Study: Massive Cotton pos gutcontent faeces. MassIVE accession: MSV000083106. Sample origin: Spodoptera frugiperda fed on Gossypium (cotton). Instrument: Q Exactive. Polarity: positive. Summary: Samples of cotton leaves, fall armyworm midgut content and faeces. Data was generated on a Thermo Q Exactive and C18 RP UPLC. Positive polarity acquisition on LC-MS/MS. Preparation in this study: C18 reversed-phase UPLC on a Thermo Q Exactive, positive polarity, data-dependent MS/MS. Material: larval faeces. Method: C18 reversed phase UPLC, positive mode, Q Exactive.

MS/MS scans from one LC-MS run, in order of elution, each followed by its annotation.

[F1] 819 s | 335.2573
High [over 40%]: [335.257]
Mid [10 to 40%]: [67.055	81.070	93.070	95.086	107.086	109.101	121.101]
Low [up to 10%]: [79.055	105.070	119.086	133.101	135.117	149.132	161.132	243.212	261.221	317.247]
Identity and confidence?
Ion formula C21H35O3+; adduct and structure open. Confidence 1.00.
Peak assignments: 335.257 precursor | 261.221 C18H29O+ loss of C3H6O2 | 243.212 C18H27+ loss of C3H8O3 | 161.132 C12H17+ | 149.132 C11H17+ | 135.117 C10H15+ | 133.101 C10H13+ | 121.101 C9H13+ | 119.086 C9H11+ | 109.101 C8H13+ | 107.086 C8H11+ | 105.070 C8H9+ | 95.086 C7H11+ | 93.070 C7H9+ | 81.070 C6H9+ | 79.055 C6H7+ | 67.055 C5H7+

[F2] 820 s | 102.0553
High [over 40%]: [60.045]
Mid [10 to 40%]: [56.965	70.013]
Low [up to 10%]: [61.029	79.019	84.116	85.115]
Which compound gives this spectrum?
Ion formula C4H8NO2+; adduct and structure open. Likely class: Carboxylic acids and derivatives. Confidence 0.99.
Peak assignments: 60.045 C2H6NO+ loss of C2H2O

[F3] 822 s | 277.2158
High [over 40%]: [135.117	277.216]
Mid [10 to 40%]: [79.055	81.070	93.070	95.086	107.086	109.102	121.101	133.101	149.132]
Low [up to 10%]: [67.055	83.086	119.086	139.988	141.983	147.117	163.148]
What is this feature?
Ion formula C18H29O2+; adduct and structure open. Confidence 1.00.
Peak assignments: 277.216 precursor | 163.148 C12H19+ | 149.132 C11H17+ | 147.117 C11H15+ | 135.117 C10H15+ | 133.101 C10H13+ | 121.101 C9H13+ | 119.086 C9H11+ | 109.102 C8H13+ | 107.086 C8H11+ | 95.086 C7H11+ | 93.070 C7H9+ | 83.086 C6H11+ | 81.070 C6H9+ | 79.055 C6H7+ | 67.055 C5H7+

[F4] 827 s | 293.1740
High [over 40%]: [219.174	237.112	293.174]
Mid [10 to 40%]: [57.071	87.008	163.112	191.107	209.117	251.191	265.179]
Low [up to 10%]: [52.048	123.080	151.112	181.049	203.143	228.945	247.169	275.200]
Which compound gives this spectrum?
Ion C17H25O4+, likely [M+H]+ of C17H24O4; structure open. Confidence 0.94.
Ranked candidates for C17H24O4 [M+H]+: 3-(3,5-ditert-butyl-4-hydroxyphenyl)-2-oxopropanoic acid, CC(C)(C)c1cc(CC(=O)C(=O)O)cc(C(C)(C)C)c1O: 0.48 | something else: 0.52
Peak assignments: 293.174 precursor | 247.169 C16H23O2+ loss of CH2O2 | 237.112 C13H17O4+ loss of C4H8 | 219.174 C15H23O+ loss of C2H2O3 | 209.117 C12H17O3+ loss of C5H8O | 203.143 C14H19O+ loss of C3H6O3 | 191.107 C12H15O2+ | 181.049 C9H9O4+ | 163.112 C11H15O+ | 151.112 C10H15O+ | 123.080 C8H11O+ | 87.008 C3H3O3+ | 57.071 C4H9+

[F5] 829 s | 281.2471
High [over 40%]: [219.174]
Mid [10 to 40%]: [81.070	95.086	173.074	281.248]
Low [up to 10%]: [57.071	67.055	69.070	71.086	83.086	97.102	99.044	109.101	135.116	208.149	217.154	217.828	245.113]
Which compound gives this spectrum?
Ion formula C18H33O2+; adduct and structure open. Confidence 1.00.
Peak assignments: 281.248 precursor | 219.174 C15H23O+ loss of C3H10O | 135.116 C10H15+ | 109.101 C8H13+ | 99.044 C5H7O2+ | 97.102 C7H13+ | 95.086 C7H11+ | 83.086 C6H11+ | 81.070 C6H9+ | 71.086 C5H11+ | 69.070 C5H9+ | 67.055 C5H7+ | 57.071 C4H9+

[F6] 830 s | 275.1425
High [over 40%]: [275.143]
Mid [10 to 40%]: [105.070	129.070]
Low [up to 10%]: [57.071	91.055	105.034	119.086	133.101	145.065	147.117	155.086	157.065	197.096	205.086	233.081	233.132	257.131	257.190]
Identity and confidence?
Ion formula C20H19O+; adduct and structure open. Confidence 0.98.
Peak assignments: 275.143 precursor | 233.132 C18H17+ loss of C2H2O | 197.096 C14H13O+ loss of C6H6 | 157.065 C11H9O+ | 155.086 C12H11+ | 145.065 C10H9O+ | 133.101 C10H13+ | 129.070 C10H9+ | 119.086 C9H11+ | 105.070 C8H9+ | 105.034 C7H5O+ | 91.055 C7H7+ | 57.071 C4H9+

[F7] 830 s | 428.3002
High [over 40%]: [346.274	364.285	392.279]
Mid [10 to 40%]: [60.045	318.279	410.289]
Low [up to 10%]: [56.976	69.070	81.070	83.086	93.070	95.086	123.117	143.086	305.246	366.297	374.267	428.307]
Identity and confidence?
Best ion formula, uncertain: C23H42NO6+. Confidence 0.89.
Peak assignments: 428.307 precursor | 392.279 C23H38NO4+ loss of 2 H2O | 364.285 C22H38NO3+ loss of CH2O2 + H2O | 318.279 C21H36NO+ | 143.086 C11H11+ | 123.117 C9H15+ | 95.086 C7H11+ | 93.070 C7H9+ | 83.086 C6H11+ | 81.070 C6H9+ | 69.070 C5H9+ | 60.045 C2H6NO+

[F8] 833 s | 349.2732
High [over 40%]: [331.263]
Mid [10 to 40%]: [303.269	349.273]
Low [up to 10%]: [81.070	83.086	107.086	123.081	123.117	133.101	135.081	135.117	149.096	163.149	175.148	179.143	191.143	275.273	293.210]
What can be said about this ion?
Ion formula C22H37O3+; adduct and structure open. Confidence 1.00.
Peak assignments: 349.273 precursor | 331.263 C22H35O2+ loss of H2O | 303.269 C21H35O+ loss of CH2O2 | 191.143 C13H19O+ | 179.143 C12H19O+ | 107.086 C8H11+

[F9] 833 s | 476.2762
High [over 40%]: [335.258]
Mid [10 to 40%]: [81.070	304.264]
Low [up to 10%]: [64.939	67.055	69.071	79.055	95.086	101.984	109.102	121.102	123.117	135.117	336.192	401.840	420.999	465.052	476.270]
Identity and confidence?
lysophosphatidylethanolamine; LPE 18:3; C23H42NO7P; [M+H]+.
Peak assignments: 335.258 C21H35O3+ | 304.264 C20H34NO+ | 135.117 C10H15+ | 121.102 C9H13+ | 109.102 C8H13+ | 95.086 C7H11+ | 81.070 C6H9+ | 79.055 C6H7+ | 67.055 C5H7+

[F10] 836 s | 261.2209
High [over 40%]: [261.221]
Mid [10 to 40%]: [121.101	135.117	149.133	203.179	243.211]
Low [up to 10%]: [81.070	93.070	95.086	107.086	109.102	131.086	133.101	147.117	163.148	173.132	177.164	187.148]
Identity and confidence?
Ion formula C18H29O+; adduct and structure open. Confidence 1.00.
Peak assignments: 261.221 precursor | 243.211 C18H27+ loss of H2O | 203.179 C15H23+ loss of C3H6O | 187.148 C14H19+ loss of C4H10O | 177.164 C13H21+ loss of C5H8O | 173.132 C13H17+ loss of C5H12O | 163.148 C12H19+ loss of C6H10O | 149.133 C11H17+ | 147.117 C11H15+ | 135.117 C10H15+ | 133.101 C10H13+ | 131.086 C10H11+ | 121.101 C9H13+ | 109.102 C8H13+ | 107.086 C8H11+ | 95.086 C7H11+ | 93.070 C7H9+ | 81.070 C6H9+

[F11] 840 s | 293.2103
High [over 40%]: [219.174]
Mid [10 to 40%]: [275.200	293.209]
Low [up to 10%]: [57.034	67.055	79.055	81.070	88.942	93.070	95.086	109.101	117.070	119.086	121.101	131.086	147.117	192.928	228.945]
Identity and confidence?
Ion formula C18H29O3+; adduct and structure open. Confidence 1.00.
Peak assignments: 293.209 precursor | 275.200 C18H27O2+ loss of H2O | 219.174 C15H23O+ loss of C3H6O2 | 147.117 C11H15+ | 131.086 C10H11+ | 121.101 C9H13+ | 119.086 C9H11+ | 117.070 C9H9+ | 109.101 C8H13+ | 95.086 C7H11+ | 93.070 C7H9+ | 81.070 C6H9+ | 79.055 C6H7+ | 67.055 C5H7+ | 57.034 C3H5O+

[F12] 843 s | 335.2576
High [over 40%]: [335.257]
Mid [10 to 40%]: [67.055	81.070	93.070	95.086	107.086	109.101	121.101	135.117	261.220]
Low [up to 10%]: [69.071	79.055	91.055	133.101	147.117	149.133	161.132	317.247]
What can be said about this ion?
Ion formula C21H35O3+; adduct and structure open. Confidence 1.00.
Peak assignments: 335.257 precursor | 317.247 C21H33O2+ loss of H2O | 161.132 C12H17+ | 149.133 C11H17+ | 147.117 C11H15+ | 135.117 C10H15+ | 133.101 C10H13+ | 121.101 C9H13+ | 109.101 C8H13+ | 107.086 C8H11+ | 95.086 C7H11+ | 93.070 C7H9+ | 91.055 C7H7+ | 81.070 C6H9+ | 79.055 C6H7+ | 69.071 C5H9+ | 67.055 C5H7+

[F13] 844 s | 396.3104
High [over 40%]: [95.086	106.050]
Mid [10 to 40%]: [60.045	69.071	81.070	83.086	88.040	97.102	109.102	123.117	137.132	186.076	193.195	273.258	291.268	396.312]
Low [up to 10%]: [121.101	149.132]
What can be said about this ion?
Ion formula C23H42NO4+; adduct and structure open. Likely class: Carboxylic acids and derivatives. Confidence 0.99.
Peak assignments: 396.312 precursor | 291.268 C20H35O+ | 273.258 C20H33+ | 193.195 C14H25+ | 186.076 C8H12NO4+ | 149.132 C11H17+ | 137.132 C10H17+ | 123.117 C9H15+ | 121.101 C9H13+ | 109.102 C8H13+ | 106.050 C3H8NO3+ | 97.102 C7H13+ | 95.086 C7H11+ | 88.040 C3H6NO2+ | 83.086 C6H11+ | 81.070 C6H9+ | 69.071 C5H9+ | 60.045 C2H6NO+

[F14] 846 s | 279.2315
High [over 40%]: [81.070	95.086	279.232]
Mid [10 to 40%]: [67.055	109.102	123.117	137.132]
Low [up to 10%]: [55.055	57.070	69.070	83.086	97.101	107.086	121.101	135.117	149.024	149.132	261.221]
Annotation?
Ion formula C18H31O2+; adduct and structure open. Likely class: Fatty Acyls. Confidence 1.00.
Peak assignments: 279.232 precursor | 149.132 C11H17+ | 137.132 C10H17+ | 135.117 C10H15+ | 123.117 C9H15+ | 121.101 C9H13+ | 109.102 C8H13+ | 107.086 C8H11+ | 97.101 C7H13+ | 95.086 C7H11+ | 83.086 C6H11+ | 81.070 C6H9+ | 69.070 C5H9+ | 67.055 C5H7+ | 57.070 C4H9+ | 55.055 C4H7+

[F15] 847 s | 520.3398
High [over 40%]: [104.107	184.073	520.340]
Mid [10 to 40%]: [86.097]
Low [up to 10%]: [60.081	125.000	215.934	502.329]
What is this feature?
Level 3: LPC 18:2 | C26H50NO7P | [M+H]+.
Peak assignments: 520.340 precursor | 502.329 C26H49NO6P+ loss of H2O | 184.073 C5H15NO4P+ | 125.000 C2H6O4P+ | 104.107 C5H14NO+ | 86.097 C5H12N+ | 60.081 C3H10N+

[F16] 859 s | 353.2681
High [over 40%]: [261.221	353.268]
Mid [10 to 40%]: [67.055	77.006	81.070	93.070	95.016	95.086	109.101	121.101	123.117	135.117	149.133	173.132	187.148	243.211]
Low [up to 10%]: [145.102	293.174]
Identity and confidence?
Lipid MG 18:3 (C21H36O4, [M+H]+); chains and positions are not fixed. Confidence 0.91.
Peak assignments: 353.268 precursor | 261.221 C18H29O+ loss of C3H8O3 | 243.211 C18H27+ | 187.148 C14H19+ | 173.132 C13H17+ | 149.133 C11H17+ | 145.102 C11H13+ | 135.117 C10H15+ | 123.117 C9H15+ | 121.101 C9H13+ | 109.101 C8H13+ | 95.086 C7H11+ | 93.070 C7H9+ | 81.070 C6H9+ | 67.055 C5H7+

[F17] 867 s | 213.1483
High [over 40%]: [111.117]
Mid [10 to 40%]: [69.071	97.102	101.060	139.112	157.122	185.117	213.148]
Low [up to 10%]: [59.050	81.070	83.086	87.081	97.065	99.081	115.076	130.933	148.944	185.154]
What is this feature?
Ion formula C12H21O3+; adduct and structure open. Confidence 1.00.
Peak assignments: 213.148 precursor | 185.154 C11H21O2+ loss of CO | 185.117 C10H17O3+ loss of C2H4 | 157.122 C9H17O2+ loss of C3H4O | 139.112 C9H15O+ loss of C3H6O2 | 115.076 C6H11O2+ loss of C6H10O | 111.117 C8H15+ | 101.060 C5H9O2+ | 97.102 C7H13+ | 87.081 C5H11O+ | 69.071 C5H9+ | 59.050 C3H7O+

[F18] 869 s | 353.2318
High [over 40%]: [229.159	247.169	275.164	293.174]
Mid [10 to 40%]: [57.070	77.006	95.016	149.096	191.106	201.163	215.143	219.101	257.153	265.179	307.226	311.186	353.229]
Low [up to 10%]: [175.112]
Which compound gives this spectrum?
Ion C20H33O5+, likely [M+H]+ of C20H32O5; structure open. Confidence 0.93.
Peak assignments: 353.229 precursor | 311.186 C17H27O5+ loss of C3H6 | 293.174 C17H25O4+ loss of C3H8O | 275.164 C17H23O3+ loss of C3H10O2 | 247.169 C16H23O2+ | 191.106 C12H15O2+ | 175.112 C12H15O+ | 149.096 C10H13O+ | 57.070 C4H9+

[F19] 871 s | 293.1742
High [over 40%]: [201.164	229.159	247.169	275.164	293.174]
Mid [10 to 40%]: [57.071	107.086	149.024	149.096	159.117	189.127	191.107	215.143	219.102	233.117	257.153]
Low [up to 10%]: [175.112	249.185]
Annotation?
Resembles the [M+H]+ spectrum of Terrecyclic Acid (C=C1C(=O)CC2C3CCC(C(=O)O)C12CC3(C)C, m/z 249.1485); the precursor differs by +C2H4O. Formula C17H24O4, [M+H]+. Treat the relationship as a lead only. Possibly an in-source product of F18.
Peak assignments: 293.174 precursor | 247.169 C16H23O2+ loss of CH2O2 | 229.159 C16H21O+ loss of CH2O2 + H2O | 219.102 C13H15O3+ loss of C4H10O | 215.143 C15H19O+ loss of C2H6O3 | 191.107 C12H15O2+ | 189.127 C13H17O+ | 175.112 C12H15O+ | 159.117 C12H15+ | 149.096 C10H13O+ | 107.086 C8H11+

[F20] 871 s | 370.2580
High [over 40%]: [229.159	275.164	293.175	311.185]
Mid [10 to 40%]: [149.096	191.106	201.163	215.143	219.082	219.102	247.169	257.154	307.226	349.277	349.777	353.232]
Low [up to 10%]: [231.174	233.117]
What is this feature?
Ion C20H36NO5+, likely [M+NH4]+ of C20H32O5; structure open. Confidence 0.92.
Peak assignments: 311.185 C17H27O5+ loss of C3H9N | 293.175 C17H25O4+ loss of C3H11NO | 275.164 C17H23O3+ loss of C3H13NO2 | 257.154 C17H21O2+ | 191.106 C12H15O2+ | 149.096 C10H13O+
